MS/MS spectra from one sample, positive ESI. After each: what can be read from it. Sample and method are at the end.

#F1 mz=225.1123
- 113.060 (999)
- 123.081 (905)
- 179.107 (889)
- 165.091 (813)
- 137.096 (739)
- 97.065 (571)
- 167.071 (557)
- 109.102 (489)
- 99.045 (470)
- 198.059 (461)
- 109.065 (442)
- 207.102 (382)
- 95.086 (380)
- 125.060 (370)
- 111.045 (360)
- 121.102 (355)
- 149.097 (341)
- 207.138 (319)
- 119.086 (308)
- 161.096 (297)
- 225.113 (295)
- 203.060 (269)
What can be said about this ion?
Ion formula C12H17O4+; adduct and structure open. Estimated probability 1.00. RT 10.5 min.
Peak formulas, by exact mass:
  95.086 C7H11+
  97.065 C6H9O+
  99.045 C5H7O2+
  109.065 C7H9O+
  109.102 C8H13+
  111.045 C6H7O2+
  113.060 C6H9O2+
  119.086 C9H11+
  121.102 C9H13+
  123.081 C8H11O+
  125.060 C7H9O2+
  137.096 C9H13O+ (C3H4O3 lost)
  149.097 C10H13O+ (C2H4O3 lost)
  161.096 C11H13O+ (CH2O2 + H2O lost)
  165.091 C10H13O2+ (C2H4O2 lost)
  167.071 C9H11O3+ (C3H6O lost)
  179.107 C11H15O2+ (CH2O2 lost)
  207.102 C12H15O3+ (H2O lost)
  225.113 precursor

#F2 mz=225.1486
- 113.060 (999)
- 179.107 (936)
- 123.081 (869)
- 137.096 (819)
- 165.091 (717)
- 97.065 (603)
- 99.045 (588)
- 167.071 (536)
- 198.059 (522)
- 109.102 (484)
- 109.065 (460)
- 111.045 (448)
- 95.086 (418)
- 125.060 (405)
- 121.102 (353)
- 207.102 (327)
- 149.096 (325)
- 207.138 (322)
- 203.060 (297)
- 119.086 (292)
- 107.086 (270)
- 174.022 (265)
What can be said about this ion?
Ion formula C13H21O3+; adduct and structure open. Estimated probability 1.00. RT 10.5 min.
Peak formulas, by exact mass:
  95.086 C7H11+
  97.065 C6H9O+
  99.045 C5H7O2+
  107.086 C8H11+
  109.065 C7H9O+
  109.102 C8H13+
  111.045 C6H7O2+
  113.060 C6H9O2+
  119.086 C9H11+
  121.102 C9H13+
  123.081 C8H11O+
  125.060 C7H9O2+
  137.096 C9H13O+ (C4H8O2 lost)
  149.096 C10H13O+ (C3H8O2 lost)
  165.091 C10H13O2+ (C3H8O lost)
  167.071 C9H11O3+ (C4H10 lost)
  179.107 C11H15O2+ (C2H6O lost)
  207.138 C13H19O2+ (H2O lost)

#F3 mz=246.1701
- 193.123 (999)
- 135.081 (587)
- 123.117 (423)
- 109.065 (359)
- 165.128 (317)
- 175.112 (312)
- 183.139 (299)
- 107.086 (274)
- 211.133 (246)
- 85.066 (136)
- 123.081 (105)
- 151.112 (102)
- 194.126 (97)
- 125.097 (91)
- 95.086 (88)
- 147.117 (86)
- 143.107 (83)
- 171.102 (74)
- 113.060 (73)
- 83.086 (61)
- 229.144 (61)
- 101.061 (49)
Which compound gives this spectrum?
Ion formula C12H24NO4+; adduct and structure open. Estimated probability 1.00. RT 10.7 min.
Peak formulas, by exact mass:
  83.086 C6H11+
  85.066 C5H9O+
  95.086 C7H11+
  101.061 C5H9O2+
  107.086 C8H11+
  109.065 C7H9O+
  113.060 C6H9O2+
  123.081 C8H11O+
  123.117 C9H15+
  125.097 C8H13O+
  135.081 C9H11O+
  143.107 C8H15O2+
  147.117 C11H15+ (CH9NO4 lost)
  151.112 C10H15O+ (C2H9NO3 lost)
  165.128 C11H17O+ (CH7NO3 lost)
  175.112 C12H15O+ (H9NO3 lost)
  183.139 C11H19O2+ (CH5NO2 lost)
  193.123 C12H17O2+ (2 H2O + NH3 lost)
  211.133 C12H19O3+ (H2O + NH3 lost)
  229.144 C12H21O4+ (NH3 lost)

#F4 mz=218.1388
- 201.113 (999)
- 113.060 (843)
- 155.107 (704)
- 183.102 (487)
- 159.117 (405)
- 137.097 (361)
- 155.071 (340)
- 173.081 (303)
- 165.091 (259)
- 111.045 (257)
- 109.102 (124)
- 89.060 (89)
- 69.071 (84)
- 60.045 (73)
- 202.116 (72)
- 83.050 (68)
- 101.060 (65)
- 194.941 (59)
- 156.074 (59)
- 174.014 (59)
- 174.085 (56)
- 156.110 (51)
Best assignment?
Ion formula C10H20NO4+; adduct and structure open. Estimated probability 1.00. RT 10.5 min.
Peak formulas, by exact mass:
  69.071 C5H9+
  83.050 C5H7O+
  89.060 C4H9O2+
  101.060 C5H9O2+
  109.102 C8H13+
  111.045 C6H7O2+
  113.060 C6H9O2+
  137.097 C9H13O+ (CH7NO3 lost)
  155.071 C8H11O3+ (C2H9NO lost)
  155.107 C9H15O2+ (CH5NO2 lost)
  165.091 C10H13O2+ (2 H2O + NH3 lost)
  173.081 C8H13O4+ (C2H7N lost)
  183.102 C10H15O3+ (H2O + NH3 lost)
  201.113 C10H17O4+ (NH3 lost)

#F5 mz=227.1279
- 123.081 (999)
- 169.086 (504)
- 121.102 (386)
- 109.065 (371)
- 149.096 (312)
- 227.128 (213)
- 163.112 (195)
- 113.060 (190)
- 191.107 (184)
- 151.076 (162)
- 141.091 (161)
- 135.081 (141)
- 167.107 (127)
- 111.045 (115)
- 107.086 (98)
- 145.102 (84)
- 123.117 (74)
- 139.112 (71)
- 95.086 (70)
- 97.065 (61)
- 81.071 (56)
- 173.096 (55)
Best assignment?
Ion formula C12H19O4+; adduct and structure open. Estimated probability 1.00. RT 10.5 min.
Peak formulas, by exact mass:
  81.071 C6H9+
  95.086 C7H11+
  97.065 C6H9O+
  107.086 C8H11+
  109.065 C7H9O+
  111.045 C6H7O2+
  113.060 C6H9O2+
  121.102 C9H13+
  123.081 C8H11O+
  123.117 C9H15+
  135.081 C9H11O+ (C3H8O3 lost)
  139.112 C9H15O+ (C3H4O3 lost)
  141.091 C8H13O2+ (C4H6O2 lost)
  145.102 C11H13+ (CH6O4 lost)
  149.096 C10H13O+ (C2H6O3 lost)
  151.076 C9H11O2+ (C3H8O2 lost)
  163.112 C11H15O+ (CH2O2 + H2O lost)
  167.107 C10H15O2+ (C2H4O2 lost)
  169.086 C9H13O3+ (C3H6O lost)
  173.096 C12H13O+ (3 H2O lost)
  191.107 C12H15O2+ (2 H2O lost)
  227.128 precursor

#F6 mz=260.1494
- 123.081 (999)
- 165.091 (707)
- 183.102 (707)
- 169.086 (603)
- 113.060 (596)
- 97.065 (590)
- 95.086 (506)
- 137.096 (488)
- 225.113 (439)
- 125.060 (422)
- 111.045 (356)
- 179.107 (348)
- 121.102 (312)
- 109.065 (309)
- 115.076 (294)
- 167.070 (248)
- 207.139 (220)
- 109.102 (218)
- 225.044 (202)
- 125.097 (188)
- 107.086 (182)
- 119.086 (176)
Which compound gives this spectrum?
Ion C12H22NO5+, likely [M+NH4]+ of C12H18O5; structure open. Estimated probability 0.95. RT 10.8 min.
Peak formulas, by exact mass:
  95.086 C7H11+
  97.065 C6H9O+
  107.086 C8H11+
  109.065 C7H9O+
  109.102 C8H13+
  111.045 C6H7O2+
  113.060 C6H9O2+
  115.076 C6H11O2+
  119.086 C9H11+
  121.102 C9H13+
  123.081 C8H11O+
  125.060 C7H9O2+
  125.097 C8H13O+
  137.096 C9H13O+
  165.091 C10H13O2+ (C2H9NO3 lost)
  167.070 C9H11O3+ (C3H11NO2 lost)
  169.086 C9H13O3+ (C3H9NO2 lost)
  179.107 C11H15O2+ (CH7NO3 lost)
  183.102 C10H15O3+ (C2H7NO2 lost)
  225.113 C12H17O4+ (H2O + NH3 lost)

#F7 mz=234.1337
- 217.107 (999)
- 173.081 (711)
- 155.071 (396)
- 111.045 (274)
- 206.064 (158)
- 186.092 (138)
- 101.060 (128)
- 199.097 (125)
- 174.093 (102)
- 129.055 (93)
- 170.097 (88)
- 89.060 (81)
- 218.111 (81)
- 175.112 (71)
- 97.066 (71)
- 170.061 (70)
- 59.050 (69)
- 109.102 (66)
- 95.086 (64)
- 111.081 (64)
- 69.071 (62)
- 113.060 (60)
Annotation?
Ion formula C10H20NO5+; adduct and structure open. Estimated probability 1.00. RT 10.5 min.
Peak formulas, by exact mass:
  59.050 C3H7O+
  69.071 C5H9+
  89.060 C4H9O2+
  95.086 C7H11+
  97.066 C6H9O+
  101.060 C5H9O2+
  109.102 C8H13+
  111.045 C6H7O2+
  111.081 C7H11O+
  113.060 C6H9O2+
  129.055 C6H9O3+
  155.071 C8H11O3+ (C2H9NO2 lost)
  173.081 C8H13O4+ (C2H7NO lost)
  199.097 C10H15O4+ (H2O + NH3 lost)
  217.107 C10H17O5+ (NH3 lost)

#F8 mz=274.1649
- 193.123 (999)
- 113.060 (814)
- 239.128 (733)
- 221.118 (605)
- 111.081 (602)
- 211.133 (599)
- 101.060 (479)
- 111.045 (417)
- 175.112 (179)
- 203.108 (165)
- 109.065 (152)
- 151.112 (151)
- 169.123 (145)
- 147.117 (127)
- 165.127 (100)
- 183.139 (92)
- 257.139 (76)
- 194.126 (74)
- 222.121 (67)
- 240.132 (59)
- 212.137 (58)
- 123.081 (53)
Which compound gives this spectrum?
Ion formula C13H24NO5+; adduct and structure open. Estimated probability 1.00. RT 10.5 min.
Peak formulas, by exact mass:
  101.060 C5H9O2+
  109.065 C7H9O+
  111.045 C6H7O2+
  111.081 C7H11O+
  113.060 C6H9O2+
  123.081 C8H11O+
  147.117 C11H15+
  151.112 C10H15O+
  165.127 C11H17O+
  169.123 C10H17O2+
  175.112 C12H15O+ (CH9NO4 lost)
  183.139 C11H19O2+ (C2H5NO3 lost)
  193.123 C12H17O2+ (CH7NO3 lost)
  203.108 C13H15O2+ (H9NO3 lost)
  211.133 C12H19O3+ (CH5NO2 lost)
  221.118 C13H17O3+ (2 H2O + NH3 lost)
  239.128 C13H19O4+ (H2O + NH3 lost)
  257.139 C13H21O5+ (NH3 lost)

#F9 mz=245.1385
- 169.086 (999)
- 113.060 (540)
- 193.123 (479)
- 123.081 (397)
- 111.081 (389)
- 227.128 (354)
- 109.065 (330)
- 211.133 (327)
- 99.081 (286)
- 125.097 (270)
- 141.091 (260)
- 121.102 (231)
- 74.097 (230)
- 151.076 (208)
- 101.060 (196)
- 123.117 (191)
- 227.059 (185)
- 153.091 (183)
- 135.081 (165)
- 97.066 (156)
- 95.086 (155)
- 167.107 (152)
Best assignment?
Ion C12H21O5+, likely [M+H]+ of C12H20O5; structure open. Estimated probability 0.83. RT 10.6 min.
Peak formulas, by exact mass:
  95.086 C7H11+
  97.066 C6H9O+
  99.081 C6H11O+
  101.060 C5H9O2+
  109.065 C7H9O+
  111.081 C7H11O+
  113.060 C6H9O2+
  121.102 C9H13+
  123.081 C8H11O+
  123.117 C9H15+
  125.097 C8H13O+
  135.081 C9H11O+
  141.091 C8H13O2+
  151.076 C9H11O2+ (C3H10O3 lost)
  153.091 C9H13O2+ (C3H8O3 lost)
  167.107 C10H15O2+ (C2H6O3 lost)
  169.086 C9H13O3+ (C3H8O2 lost)
  227.128 C12H19O4+ (H2O lost)

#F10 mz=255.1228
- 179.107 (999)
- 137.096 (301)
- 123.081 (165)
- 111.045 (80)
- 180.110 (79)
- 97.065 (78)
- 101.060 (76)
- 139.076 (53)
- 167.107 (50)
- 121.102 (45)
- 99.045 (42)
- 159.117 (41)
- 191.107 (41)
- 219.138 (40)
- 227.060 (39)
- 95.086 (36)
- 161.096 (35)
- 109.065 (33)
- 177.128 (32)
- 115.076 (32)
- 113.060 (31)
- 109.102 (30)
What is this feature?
Ion C13H19O5+, likely [M+H]+ of C13H18O5; structure open. Estimated probability 0.83. RT 10.6 min.
Peak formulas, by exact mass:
  97.065 C6H9O+
  99.045 C5H7O2+
  101.060 C5H9O2+
  111.045 C6H7O2+
  121.102 C9H13+
  123.081 C8H11O+
  137.096 C9H13O+
  139.076 C8H11O2+
  159.117 C12H15+ (CH4O5 lost)
  167.107 C10H15O2+ (C3H4O3 lost)
  179.107 C11H15O2+ (C2H4O3 lost)
  191.107 C12H15O2+ (CH2O2 + H2O lost)

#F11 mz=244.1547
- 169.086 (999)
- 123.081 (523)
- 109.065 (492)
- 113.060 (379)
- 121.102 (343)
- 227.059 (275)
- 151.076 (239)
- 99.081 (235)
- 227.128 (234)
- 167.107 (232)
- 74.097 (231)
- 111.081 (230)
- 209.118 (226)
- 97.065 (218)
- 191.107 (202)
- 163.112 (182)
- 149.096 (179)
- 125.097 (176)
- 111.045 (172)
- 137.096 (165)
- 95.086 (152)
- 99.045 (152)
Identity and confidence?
Ion formula C12H22NO4+; adduct and structure open. Estimated probability 1.00. RT 10.7 min.
Peak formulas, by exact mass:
  95.086 C7H11+
  97.065 C6H9O+
  99.045 C5H7O2+
  99.081 C6H11O+
  109.065 C7H9O+
  111.045 C6H7O2+
  111.081 C7H11O+
  113.060 C6H9O2+
  121.102 C9H13+
  123.081 C8H11O+
  125.097 C8H13O+
  137.096 C9H13O+
  149.096 C10H13O+ (C2H9NO3 lost)
  151.076 C9H11O2+ (C3H11NO2 lost)
  163.112 C11H15O+ (CH7NO3 lost)
  167.107 C10H15O2+ (C2H7NO2 lost)
  169.086 C9H13O3+ (C3H9NO lost)
  191.107 C12H15O2+ (2 H2O + NH3 lost)
  209.118 C12H17O3+ (H2O + NH3 lost)
  227.128 C12H19O4+ (NH3 lost)

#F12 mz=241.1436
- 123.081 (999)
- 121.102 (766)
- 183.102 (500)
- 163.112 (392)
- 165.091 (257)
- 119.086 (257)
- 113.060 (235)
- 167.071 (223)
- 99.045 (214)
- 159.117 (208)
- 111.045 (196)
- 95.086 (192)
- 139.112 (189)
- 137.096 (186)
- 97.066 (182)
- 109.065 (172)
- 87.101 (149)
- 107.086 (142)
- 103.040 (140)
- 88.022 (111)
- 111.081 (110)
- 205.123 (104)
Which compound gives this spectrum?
Ion C13H21O4+, likely [M+H]+ of C13H20O4; structure open. Estimated probability 0.79. RT 10.6 min.
Peak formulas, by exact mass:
  95.086 C7H11+
  97.066 C6H9O+
  99.045 C5H7O2+
  103.040 C4H7O3+
  107.086 C8H11+
  109.065 C7H9O+
  111.045 C6H7O2+
  111.081 C7H11O+
  113.060 C6H9O2+
  119.086 C9H11+
  121.102 C9H13+
  123.081 C8H11O+
  137.096 C9H13O+
  139.112 C9H15O+
  159.117 C12H15+ (CH6O4 lost)
  163.112 C11H15O+ (C2H6O3 lost)
  165.091 C10H13O2+ (C3H8O2 lost)
  167.071 C9H11O3+ (C4H10O lost)
  183.102 C10H15O3+ (C3H6O lost)
  205.123 C13H17O2+ (2 H2O lost)

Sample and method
Source given for the study: environmental samples
Run details: method: amino acid targeted analysis; material: fracking fluid
Title: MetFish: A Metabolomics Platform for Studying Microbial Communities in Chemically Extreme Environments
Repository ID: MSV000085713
